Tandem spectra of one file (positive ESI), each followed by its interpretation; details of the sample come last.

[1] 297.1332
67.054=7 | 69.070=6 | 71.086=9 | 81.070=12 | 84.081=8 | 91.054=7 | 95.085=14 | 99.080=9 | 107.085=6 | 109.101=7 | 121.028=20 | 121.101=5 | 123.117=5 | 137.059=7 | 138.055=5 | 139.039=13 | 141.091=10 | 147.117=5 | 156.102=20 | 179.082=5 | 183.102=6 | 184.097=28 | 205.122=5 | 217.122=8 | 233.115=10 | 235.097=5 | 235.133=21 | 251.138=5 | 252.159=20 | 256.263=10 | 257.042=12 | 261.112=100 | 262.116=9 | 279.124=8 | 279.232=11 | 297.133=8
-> Ion C15H21O6+, likely [M+H]+ of C15H20O6; structure open. Estimated probability 0.94. RT 3.9 min.
Assigned peaks: m/z 67.054 C5H7+; m/z 69.070 C5H9+; m/z 71.086 C5H11+; m/z 81.070 C6H9+; m/z 91.054 C7H7+; m/z 95.085 C7H11+; m/z 99.080 C6H11O+ (C9H10O5 lost); m/z 107.085 C8H11+ (C7H10O6 lost); m/z 109.101 C8H13+ (C7H8O6 lost); m/z 121.028 C7H5O2+ (C8H16O4 lost); m/z 121.101 C9H13+ (C6H8O6 lost); m/z 123.117 C9H15+ (C6H6O6 lost); m/z 137.059 C8H9O2+ (C7H12O4 lost); m/z 139.039 C7H7O3+ (C8H14O3 lost); m/z 141.091 C8H13O2+ (C7H8O4 lost); m/z 147.117 C11H15+ (C4H6O6 lost); m/z 183.102 C10H15O3+ (C5H6O3 lost); m/z 205.122 C13H17O2+ (C2H4O4 lost); m/z 217.122 C14H17O2+ (CH4O4 lost); m/z 235.097 C13H15O4+ (C2H6O2 lost); m/z 235.133 C14H19O3+ (CH2O3 lost); m/z 261.112 C15H17O4+ (2 H2O lost); m/z 279.124 C15H19O5+ (H2O lost); m/z 297.133 precursor

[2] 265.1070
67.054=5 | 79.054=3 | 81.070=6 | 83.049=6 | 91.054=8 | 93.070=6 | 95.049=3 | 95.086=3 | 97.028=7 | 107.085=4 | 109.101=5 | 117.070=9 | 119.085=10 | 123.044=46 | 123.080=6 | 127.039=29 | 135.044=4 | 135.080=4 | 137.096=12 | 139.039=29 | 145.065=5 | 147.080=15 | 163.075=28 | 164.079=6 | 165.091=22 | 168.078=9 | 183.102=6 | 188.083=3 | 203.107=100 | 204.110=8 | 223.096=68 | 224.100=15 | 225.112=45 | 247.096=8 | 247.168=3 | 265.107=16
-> The ion is C14H17O5+. Estimated probability 0.93. RT 4.1 min.
Assigned peaks: m/z 67.054 C5H7+ (C9H10O5 lost); m/z 81.070 C6H9+ (C8H8O5 lost); m/z 83.049 C5H7O+ (C9H10O4 lost); m/z 91.054 C7H7+ (C7H10O5 lost); m/z 93.070 C7H9+ (C7H8O5 lost); m/z 97.028 C5H5O2+ (C9H12O3 lost); m/z 107.085 C8H11+ (C6H6O5 lost); m/z 109.101 C8H13+ (C6H4O5 lost); m/z 117.070 C9H9+ (C5H8O5 lost); m/z 119.085 C9H11+ (C5H6O5 lost); m/z 123.044 C7H7O2+ (C7H10O3 lost); m/z 123.080 C8H11O+ (C6H6O4 lost); m/z 127.039 C6H7O3+ (C8H10O2 lost); m/z 135.080 C9H11O+ (C5H6O4 lost); m/z 137.096 C9H13O+ (C5H4O4 lost); m/z 139.039 C7H7O3+ (C7H10O2 lost); m/z 145.065 C10H9O+ (C4H8O4 lost); m/z 147.080 C10H11O+ (C4H6O4 lost); m/z 163.075 C10H11O2+ (C4H6O3 lost); m/z 165.091 C10H13O2+ (C4H4O3 lost); m/z 183.102 C10H15O3+ (C4H2O2 lost); m/z 203.107 C13H15O2+ (CH2O3 lost); m/z 223.096 C12H15O4+ (C2H2O lost); m/z 247.096 C14H15O4+ (H2O lost); m/z 265.107 precursor

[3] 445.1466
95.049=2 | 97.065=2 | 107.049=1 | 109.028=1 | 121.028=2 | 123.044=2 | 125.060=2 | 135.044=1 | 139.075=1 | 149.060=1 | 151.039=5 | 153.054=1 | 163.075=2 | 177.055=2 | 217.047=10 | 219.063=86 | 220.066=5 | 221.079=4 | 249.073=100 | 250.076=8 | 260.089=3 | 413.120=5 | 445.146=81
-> Ion C21H26NaO9+, likely [M+Na]+ of C21H26O9; structure open. Estimated probability 0.99. RT 3.9 min.
Assigned peaks: m/z 151.039 C8H7O3+; m/z 217.047 C10H10NaO4+; m/z 219.063 C10H12NaO4+; m/z 249.073 C11H14NaO5+ (C10H12O4 lost); m/z 413.120 C20H22NaO8+ (CH4O lost); m/z 445.146 precursor

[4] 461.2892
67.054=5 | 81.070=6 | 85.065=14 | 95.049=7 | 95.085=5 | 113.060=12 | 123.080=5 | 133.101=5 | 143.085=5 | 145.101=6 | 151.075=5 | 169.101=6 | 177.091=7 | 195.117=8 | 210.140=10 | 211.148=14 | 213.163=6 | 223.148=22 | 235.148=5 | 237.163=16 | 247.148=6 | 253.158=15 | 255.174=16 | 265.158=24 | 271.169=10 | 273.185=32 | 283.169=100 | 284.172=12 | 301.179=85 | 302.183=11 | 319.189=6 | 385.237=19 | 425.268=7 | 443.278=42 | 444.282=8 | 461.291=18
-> The ion is C27H41O6+. Estimated probability 1.00. RT 4.0 min.
Assigned peaks: m/z 67.054 C5H7+; m/z 81.070 C6H9+; m/z 85.065 C5H9O+; m/z 95.049 C6H7O+; m/z 95.085 C7H11+; m/z 113.060 C6H9O2+; m/z 123.080 C8H11O+; m/z 133.101 C10H13+; m/z 143.085 C11H11+; m/z 145.101 C11H13+; m/z 151.075 C9H11O2+; m/z 169.101 C13H13+; m/z 177.091 C11H13O2+; m/z 195.117 C15H15+; m/z 211.148 C16H19+; m/z 213.163 C16H21+; m/z 223.148 C17H19+; m/z 235.148 C18H19+; m/z 237.163 C18H21+; m/z 247.148 C19H19+; m/z 253.158 C18H21O+; m/z 255.174 C18H23O+; m/z 271.169 C18H23O2+ (C9H18O4 lost); m/z 273.185 C18H25O2+ (C9H16O4 lost); m/z 283.169 C19H23O2+ (C8H18O4 lost); m/z 301.179 C19H25O3+ (C8H16O3 lost); m/z 319.189 C19H27O4+ (C8H14O2 lost); m/z 385.237 C24H33O4+ (C3H8O2 lost); m/z 425.268 C27H37O4+ (2 H2O lost); m/z 443.278 C27H39O5+ (H2O lost); m/z 461.291 precursor

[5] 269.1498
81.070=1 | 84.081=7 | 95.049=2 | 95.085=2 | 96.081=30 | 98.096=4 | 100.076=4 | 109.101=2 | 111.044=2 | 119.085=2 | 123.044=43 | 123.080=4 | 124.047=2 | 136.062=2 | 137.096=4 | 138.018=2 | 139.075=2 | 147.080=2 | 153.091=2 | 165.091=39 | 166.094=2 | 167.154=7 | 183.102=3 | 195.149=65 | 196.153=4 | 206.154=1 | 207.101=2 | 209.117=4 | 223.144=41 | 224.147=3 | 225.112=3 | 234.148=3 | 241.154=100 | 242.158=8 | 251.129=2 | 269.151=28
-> Ion C13H21N2O4+, likely [M+H]+ of C13H20N2O4; structure open. Estimated probability 0.91. RT 4.0 min.
Chance of each structure for C13H20N2O4 [M+H]+: Gramipiperazine B, CCC(C)C1NC(=O)C2CCCC(C(=O)O)N2C1=O (0.25); CC(C)CC1NC(=O)C2CCCC(C(=O)O)N2C1=O (in silico) (0.03); other (0.72)
Assigned peaks: m/z 84.081 C5H10N+ (C8H11NO4 lost); m/z 96.081 C6H10N+ (C7H11NO4 lost); m/z 98.096 C6H12N+ (C7H9NO4 lost); m/z 100.076 C5H10NO+ (C8H11NO3 lost); m/z 123.044 C7H7O2+ (C6H14N2O2 lost); m/z 137.096 C9H13O+ (C4H8N2O3 lost); m/z 165.091 C10H13O2+ (C3H8N2O2 lost); m/z 167.154 C10H19N2+ (C3H2O4 lost); m/z 195.149 C11H19N2O+ (C2H2O3 lost); m/z 223.144 C12H19N2O2+ (CH2O2 lost); m/z 241.154 C12H21N2O3+ (CO lost); m/z 269.151 precursor

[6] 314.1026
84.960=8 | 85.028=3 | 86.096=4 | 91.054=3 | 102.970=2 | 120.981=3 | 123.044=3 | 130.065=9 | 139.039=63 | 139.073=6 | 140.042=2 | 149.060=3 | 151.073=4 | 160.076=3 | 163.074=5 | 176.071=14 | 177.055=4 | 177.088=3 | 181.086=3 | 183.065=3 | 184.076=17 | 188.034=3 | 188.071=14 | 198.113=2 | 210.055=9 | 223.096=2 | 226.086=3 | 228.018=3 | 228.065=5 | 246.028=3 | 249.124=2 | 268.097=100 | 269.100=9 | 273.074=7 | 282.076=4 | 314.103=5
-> Ion C17H16NO5+, likely [M+H]+ of C17H15NO5; structure open. Estimated probability 0.95. RT 3.9 min.
Assigned peaks: m/z 130.065 C9H8N+ (C8H8O5 lost); m/z 139.039 C7H7O3+ (C10H9NO2 lost); m/z 176.071 C10H10NO2+ (C7H6O3 lost); m/z 177.055 C10H9O3+ (C7H7NO2 lost); m/z 184.076 C12H10NO+ (C5H6O4 lost); m/z 188.071 C11H10NO2+ (C6H6O3 lost); m/z 210.055 C13H8NO2+ (C4H8O3 lost); m/z 228.065 C13H10NO3+ (C4H6O2 lost); m/z 268.097 C16H14NO3+ (CH2O2 lost); m/z 314.103 precursor

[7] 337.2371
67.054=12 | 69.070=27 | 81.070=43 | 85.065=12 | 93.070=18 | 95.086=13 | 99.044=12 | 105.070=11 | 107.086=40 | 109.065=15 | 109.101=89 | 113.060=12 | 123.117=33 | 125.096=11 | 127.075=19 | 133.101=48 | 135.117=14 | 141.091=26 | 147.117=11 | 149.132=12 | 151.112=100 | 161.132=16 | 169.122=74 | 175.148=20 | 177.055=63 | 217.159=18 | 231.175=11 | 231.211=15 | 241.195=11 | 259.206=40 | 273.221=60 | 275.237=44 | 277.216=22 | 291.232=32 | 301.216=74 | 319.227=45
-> The ion is C20H33O4+. Estimated probability 1.00. RT 3.9 min.
Assigned peaks: m/z 67.054 C5H7+; m/z 69.070 C5H9+; m/z 81.070 C6H9+; m/z 85.065 C5H9O+; m/z 93.070 C7H9+; m/z 95.086 C7H11+; m/z 99.044 C5H7O2+; m/z 105.070 C8H9+; m/z 107.086 C8H11+; m/z 109.065 C7H9O+; m/z 109.101 C8H13+; m/z 113.060 C6H9O2+; m/z 123.117 C9H15+; m/z 125.096 C8H13O+; m/z 127.075 C7H11O2+; m/z 133.101 C10H13+; m/z 135.117 C10H15+; m/z 141.091 C8H13O2+ (C12H20O2 lost); m/z 147.117 C11H15+ (C9H18O4 lost); m/z 149.132 C11H17+ (C9H16O4 lost); m/z 151.112 C10H15O+ (C10H18O3 lost); m/z 161.132 C12H17+ (C8H16O4 lost); m/z 169.122 C10H17O2+ (C10H16O2 lost); m/z 175.148 C13H19+ (C7H14O4 lost); m/z 177.055 C10H9O3+ (C10H24O lost); m/z 217.159 C15H21O+ (C5H12O3 lost); m/z 231.175 C16H23O+ (C4H10O3 lost); m/z 231.211 C17H27+ (C3H6O4 lost); m/z 241.195 C18H25+ (C2H8O4 lost); m/z 259.206 C18H27O+ (C2H6O3 lost); m/z 273.221 C19H29O+ (CH2O2 + H2O lost); m/z 275.237 C19H31O+ (CH2O3 lost); m/z 277.216 C18H29O2+ (C2H4O2 lost); m/z 291.232 C19H31O2+ (CH2O2 lost); m/z 301.216 C20H29O2+ (2 H2O lost); m/z 319.227 C20H31O3+ (H2O lost)

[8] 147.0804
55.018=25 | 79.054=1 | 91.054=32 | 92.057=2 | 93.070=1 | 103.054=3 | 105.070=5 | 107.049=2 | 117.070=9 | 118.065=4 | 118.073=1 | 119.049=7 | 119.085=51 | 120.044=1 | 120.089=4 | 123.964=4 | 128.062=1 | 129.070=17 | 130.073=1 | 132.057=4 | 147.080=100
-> The ion is C10H11O+. Estimated probability 1.00. RT 4.0 min.
Assigned peaks: m/z 55.018 C3H3O+ (C7H8 lost); m/z 91.054 C7H7+ (C3H4O lost); m/z 103.054 C8H7+ (C2H4O lost); m/z 105.070 C8H9+ (C2H2O lost); m/z 107.049 C7H7O+ (C3H4 lost); m/z 117.070 C9H9+ (CH2O lost); m/z 119.049 C8H7O+ (C2H4 lost); m/z 119.085 C9H11+ (CO lost); m/z 129.070 C10H9+ (H2O lost); m/z 147.080 precursor

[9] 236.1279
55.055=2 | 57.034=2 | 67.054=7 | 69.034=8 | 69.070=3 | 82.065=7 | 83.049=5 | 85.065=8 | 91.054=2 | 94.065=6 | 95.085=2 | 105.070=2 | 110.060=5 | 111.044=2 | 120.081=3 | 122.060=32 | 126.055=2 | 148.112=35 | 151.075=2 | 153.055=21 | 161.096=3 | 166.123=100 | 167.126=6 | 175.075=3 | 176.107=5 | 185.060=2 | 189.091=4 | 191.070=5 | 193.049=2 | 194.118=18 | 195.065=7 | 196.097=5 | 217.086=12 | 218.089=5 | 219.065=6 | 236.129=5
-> The ion is C13H18NO3+. Estimated probability 0.98. RT 3.9 min.
Assigned peaks: m/z 67.054 C5H7+ (C8H11NO3 lost); m/z 69.034 C4H5O+ (C9H13NO2 lost); m/z 82.065 C5H8N+ (C8H10O3 lost); m/z 83.049 C5H7O+ (C8H11NO2 lost); m/z 85.065 C5H9O+ (C8H9NO2 lost); m/z 94.065 C6H8N+ (C7H10O3 lost); m/z 110.060 C6H8NO+ (C7H10O2 lost); m/z 122.060 C7H8NO+ (C6H10O2 lost); m/z 148.112 C10H14N+ (C3H4O3 lost); m/z 153.055 C8H9O3+ (C5H9N lost); m/z 166.123 C10H16NO+ (C3H2O2 lost); m/z 176.107 C11H14NO+ (C2H4O2 lost); m/z 189.091 C12H13O2+ (CH5NO lost); m/z 191.070 C11H11O3+ (C2H7N lost); m/z 194.118 C11H16NO2+ (C2H2O lost); m/z 196.097 C10H14NO3+ (C3H4 lost); m/z 236.129 precursor

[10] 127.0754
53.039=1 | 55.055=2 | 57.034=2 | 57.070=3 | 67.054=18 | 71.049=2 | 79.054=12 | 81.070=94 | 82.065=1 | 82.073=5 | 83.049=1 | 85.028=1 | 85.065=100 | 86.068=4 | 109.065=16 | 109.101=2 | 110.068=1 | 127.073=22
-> The ion is C7H11O2+. Estimated probability 1.00. RT 3.9 min.
Assigned peaks: m/z 67.054 C5H7+ (C2H4O2 lost); m/z 79.054 C6H7+ (CH4O2 lost); m/z 81.070 C6H9+ (CH2O2 lost); m/z 85.065 C5H9O+ (C2H2O lost); m/z 109.065 C7H9O+ (H2O lost)

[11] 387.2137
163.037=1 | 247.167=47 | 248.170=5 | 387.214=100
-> Ion C21H32NaO5+, likely [M+Na]+ of C21H32O5; structure open. Estimated probability 0.98. RT 3.9 min.
Chance of each structure for C21H32O5 [M+Na]+: Talarolutin B, CC1CC(=O)C2=C(O1)OC1(C)CCC3C(C)(C)C(O)CC(O)C3(C)C1C2 (0.22); Tricycloalternarene 6a, CC(CCC(O)C(C)(C)O)C1=CCC2(C)OC3=C(CC12)C(=O)CCC3O (0.11); Tricycloalternarene E, CC(CO)CCCC(C)C1=CCC2(C)OC3=C(CC12O)C(=O)C(O)CC3 (0.11); Tricycloalternarene 6b, CC(CCC(O)C(C)(C)O)C1=CCC2(C)OC3=C(CC12)C(=O)C(O)CC3 (0.08); other (0.48)
Assigned peaks: m/z 247.167 C14H24NaO2+ (C7H8O3 lost); m/z 387.214 precursor

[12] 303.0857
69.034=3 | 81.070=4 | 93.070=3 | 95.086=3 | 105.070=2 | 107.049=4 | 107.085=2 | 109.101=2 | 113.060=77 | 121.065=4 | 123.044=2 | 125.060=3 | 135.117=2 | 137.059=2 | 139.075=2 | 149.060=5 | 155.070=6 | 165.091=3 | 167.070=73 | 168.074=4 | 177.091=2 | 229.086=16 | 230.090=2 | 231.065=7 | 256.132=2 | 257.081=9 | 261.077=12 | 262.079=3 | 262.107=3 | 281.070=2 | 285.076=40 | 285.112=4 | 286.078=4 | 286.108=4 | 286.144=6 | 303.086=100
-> Ion C16H15O6+, likely [M+H]+ of C16H14O6; structure open. Estimated probability 0.86. RT 4.1 min.
Assigned peaks: m/z 81.070 C6H9+; m/z 107.049 C7H7O+ (C9H8O5 lost); m/z 113.060 C6H9O2+ (C10H6O4 lost); m/z 121.065 C8H9O+ (C8H6O5 lost); m/z 149.060 C9H9O2+ (C7H6O4 lost); m/z 155.070 C8H11O3+ (C8H4O3 lost); m/z 167.070 C9H11O3+ (C7H4O3 lost); m/z 229.086 C14H13O3+ (C2H2O3 lost); m/z 231.065 C13H11O4+ (C3H4O2 lost); m/z 257.081 C15H13O4+ (CH2O2 lost); m/z 261.077 C14H13O5+ (C2H2O lost); m/z 285.076 C16H13O5+ (H2O lost); m/z 303.086 precursor

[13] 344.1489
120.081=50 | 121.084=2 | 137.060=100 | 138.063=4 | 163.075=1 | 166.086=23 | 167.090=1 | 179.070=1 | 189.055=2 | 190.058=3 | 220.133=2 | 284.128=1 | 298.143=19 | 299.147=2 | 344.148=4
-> Ion C19H22NO5+, likely [M+H]+ of C19H21NO5; structure open. Likely class: Carboxylic acids and derivatives. Estimated probability 0.98. RT 4.0 min.
Assigned peaks: m/z 120.081 C8H10N+; m/z 137.060 C8H9O2+; m/z 166.086 C9H12NO2+ (C10H10O3 lost); m/z 298.143 C18H20NO3+ (CH2O2 lost); m/z 344.148 precursor

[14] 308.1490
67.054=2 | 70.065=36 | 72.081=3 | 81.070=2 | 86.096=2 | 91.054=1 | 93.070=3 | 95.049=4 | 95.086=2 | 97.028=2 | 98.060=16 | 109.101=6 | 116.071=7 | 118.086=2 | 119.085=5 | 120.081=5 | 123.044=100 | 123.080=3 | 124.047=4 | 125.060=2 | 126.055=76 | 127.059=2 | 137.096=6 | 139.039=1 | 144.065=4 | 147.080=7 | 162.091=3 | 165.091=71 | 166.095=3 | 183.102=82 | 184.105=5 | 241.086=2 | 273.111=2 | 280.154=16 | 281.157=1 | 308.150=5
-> The ion is C16H22NO5+. Estimated probability 0.99. RT 3.9 min.
Assigned peaks: m/z 70.065 C4H8N+; m/z 95.049 C6H7O+; m/z 98.060 C5H8NO+; m/z 109.101 C8H13+ (C8H9NO5 lost); m/z 116.071 C5H10NO2+ (C11H12O3 lost); m/z 119.085 C9H11+ (C7H11NO5 lost); m/z 120.081 C8H10N+ (C8H12O5 lost); m/z 123.044 C7H7O2+ (C9H15NO3 lost); m/z 126.055 C6H8NO2+ (C10H14O3 lost); m/z 137.096 C9H13O+ (C7H9NO4 lost); m/z 147.080 C10H11O+ (C6H11NO4 lost); m/z 165.091 C10H13O2+ (C6H9NO3 lost); m/z 183.102 C10H15O3+ (C6H7NO2 lost); m/z 280.154 C15H22NO4+ (CO lost); m/z 308.150 precursor

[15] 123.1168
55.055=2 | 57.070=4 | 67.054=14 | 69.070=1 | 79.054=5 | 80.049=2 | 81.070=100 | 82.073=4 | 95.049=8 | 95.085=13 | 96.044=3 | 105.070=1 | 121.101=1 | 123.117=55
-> The ion is C9H15+. Estimated probability 1.00. RT 3.9 min.
Assigned peaks: m/z 57.070 C4H9+ (C5H6 lost); m/z 67.054 C5H7+ (C4H8 lost); m/z 79.054 C6H7+ (C3H8 lost); m/z 81.070 C6H9+ (C3H6 lost); m/z 95.085 C7H11+ (C2H4 lost); m/z 123.117 precursor

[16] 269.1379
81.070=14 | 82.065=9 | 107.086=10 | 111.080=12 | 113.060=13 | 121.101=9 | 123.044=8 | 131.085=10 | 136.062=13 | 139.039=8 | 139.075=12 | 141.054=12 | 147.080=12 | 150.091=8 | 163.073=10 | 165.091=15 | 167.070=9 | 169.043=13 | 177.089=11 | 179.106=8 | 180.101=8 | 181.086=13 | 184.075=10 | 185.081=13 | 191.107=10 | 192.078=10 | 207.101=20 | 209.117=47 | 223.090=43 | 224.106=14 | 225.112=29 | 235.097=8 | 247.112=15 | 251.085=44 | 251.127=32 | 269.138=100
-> Ion C14H21O5+, likely [M+H]+ of C14H20O5; structure open. Estimated probability 0.93. RT 3.9 min.
Chance of each structure for C14H20O5 [M+H]+: COc1cc(C(C)=CC(C)(O)C(C)O)oc(=O)c1C (0.11); COc1cc(C(C)(O)C=C(C)C(C)O)oc(=O)c1C (0.04); other (0.85)
Assigned peaks: m/z 81.070 C6H9+ (C8H12O5 lost); m/z 107.086 C8H11+ (C6H10O5 lost); m/z 111.080 C7H11O+ (C7H10O4 lost); m/z 113.060 C6H9O2+ (C8H12O3 lost); m/z 121.101 C9H13+ (C5H8O5 lost); m/z 123.044 C7H7O2+ (C7H14O3 lost); m/z 131.085 C10H11+ (C4H10O5 lost); m/z 139.039 C7H7O3+ (C7H14O2 lost); m/z 139.075 C8H11O2+ (C6H10O3 lost); m/z 141.054 C7H9O3+ (C7H12O2 lost); m/z 147.080 C10H11O+ (C4H10O4 lost); m/z 165.091 C10H13O2+ (C4H8O3 lost); m/z 167.070 C9H11O3+ (C5H10O2 lost); m/z 179.106 C11H15O2+ (C3H6O3 lost); m/z 181.086 C10H13O3+ (C4H8O2 lost); m/z 185.081 C9H13O4+ (C5H8O lost); m/z 191.107 C12H15O2+ (C2H6O3 lost); m/z 192.078 C11H12O3+•; m/z 207.101 C12H15O3+ (C2H6O2 lost); m/z 209.117 C12H17O3+ (C2H4O2 lost); m/z 225.112 C12H17O4+ (C2H4O lost); m/z 235.097 C13H15O4+ (CH6O lost); m/z 251.127 C14H19O4+ (H2O lost); m/z 269.138 precursor

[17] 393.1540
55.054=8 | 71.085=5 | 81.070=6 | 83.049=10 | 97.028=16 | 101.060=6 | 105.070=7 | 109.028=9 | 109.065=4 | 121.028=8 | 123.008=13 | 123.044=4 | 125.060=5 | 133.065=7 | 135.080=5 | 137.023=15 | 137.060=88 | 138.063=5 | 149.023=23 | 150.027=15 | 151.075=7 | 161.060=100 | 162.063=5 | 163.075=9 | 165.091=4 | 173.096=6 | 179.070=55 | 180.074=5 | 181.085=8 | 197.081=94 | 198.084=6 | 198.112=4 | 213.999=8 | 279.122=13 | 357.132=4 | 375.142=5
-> The ion is C20H25O8+. Estimated probability 0.99. RT 4.1 min.
Assigned peaks: m/z 55.054 C4H7+; m/z 71.085 C5H11+; m/z 81.070 C6H9+; m/z 83.049 C5H7O+; m/z 97.028 C5H5O2+; m/z 101.060 C5H9O2+; m/z 105.070 C8H9+; m/z 109.028 C6H5O2+; m/z 109.065 C7H9O+; m/z 121.028 C7H5O2+; m/z 123.044 C7H7O2+; m/z 125.060 C7H9O2+; m/z 133.065 C9H9O+; m/z 135.080 C9H11O+; m/z 137.023 C7H5O3+; m/z 137.060 C8H9O2+; m/z 149.023 C8H5O3+; m/z 151.075 C9H11O2+; m/z 161.060 C10H9O2+; m/z 163.075 C10H11O2+; m/z 165.091 C10H13O2+; m/z 173.096 C12H13O+; m/z 179.070 C10H11O3+; m/z 181.085 C10H13O3+; m/z 197.081 C10H13O4+ (C10H12O4 lost); m/z 279.122 C15H19O5+ (C5H6O3 lost); m/z 357.132 C20H21O6+ (2 H2O lost)

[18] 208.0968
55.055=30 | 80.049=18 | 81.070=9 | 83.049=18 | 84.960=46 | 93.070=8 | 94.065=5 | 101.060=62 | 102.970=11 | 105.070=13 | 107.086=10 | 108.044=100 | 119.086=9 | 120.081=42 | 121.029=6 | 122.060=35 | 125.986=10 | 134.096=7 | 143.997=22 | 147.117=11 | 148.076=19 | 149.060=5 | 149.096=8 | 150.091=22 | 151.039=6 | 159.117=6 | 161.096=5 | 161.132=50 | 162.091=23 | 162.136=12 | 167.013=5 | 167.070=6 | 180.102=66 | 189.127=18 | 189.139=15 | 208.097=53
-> The ion is C11H14NO3+. Estimated probability 0.99. RT 3.9 min.
Chance of each structure: 5-[2-formyl-5-(hydroxymethyl)pyrrol-1-yl]pentanoic acid, O=Cc1ccc(CO)n1CCCCC(=O)O as [M+H-H2O]+ (in silico) (0.06); CC(C)C1C(=O)OCc2ccc(C=O)n21 as [M+H]+ (0.06); CC(CC(=O)O)Cn1c(C=O)ccc1CO as [M+H-H2O]+ (in silico) (0.03); other (0.85)
Assigned peaks: m/z 55.055 C4H7+ (C7H7NO3 lost); m/z 80.049 C5H6N+ (C6H8O3 lost); m/z 81.070 C6H9+ (C5H5NO3 lost); m/z 83.049 C5H7O+ (C6H7NO2 lost); m/z 93.070 C7H9+ (C4H5NO3 lost); m/z 94.065 C6H8N+ (C5H6O3 lost); m/z 101.060 C5H9O2+ (C6H5NO lost); m/z 105.070 C8H9+ (C3H5NO3 lost); m/z 107.086 C8H11+ (C3H3NO3 lost); m/z 108.044 C6H6NO+ (C5H8O2 lost); m/z 119.086 C9H11+ (C2H3NO3 lost); m/z 120.081 C8H10N+ (C3H4O3 lost); m/z 121.029 C7H5O2+ (C4H9NO lost); m/z 122.060 C7H8NO+ (C4H6O2 lost); m/z 134.096 C9H12N+ (C2H2O3 lost); m/z 148.076 C9H10NO+ (C2H4O2 lost); m/z 149.060 C9H9O2+ (C2H5NO lost); m/z 149.096 C10H13O+ (CHNO2 lost); m/z 150.091 C9H12NO+ (C2H2O2 lost); m/z 151.039 C8H7O3+ (C3H7N lost); m/z 162.091 C10H12NO+ (CH2O2 lost); m/z 167.070 C9H11O3+ (C2H3N lost); m/z 180.102 C10H14NO2+ (CO lost); m/z 208.097 precursor

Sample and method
Species: Alternaria
Acquired on: Q Exactive
Method: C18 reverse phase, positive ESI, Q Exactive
Time: 3 weeks
Extract: ethyl acetate
Material: fungal culture extract
Study: Chemical and Genetic Fungal Diversity
Repository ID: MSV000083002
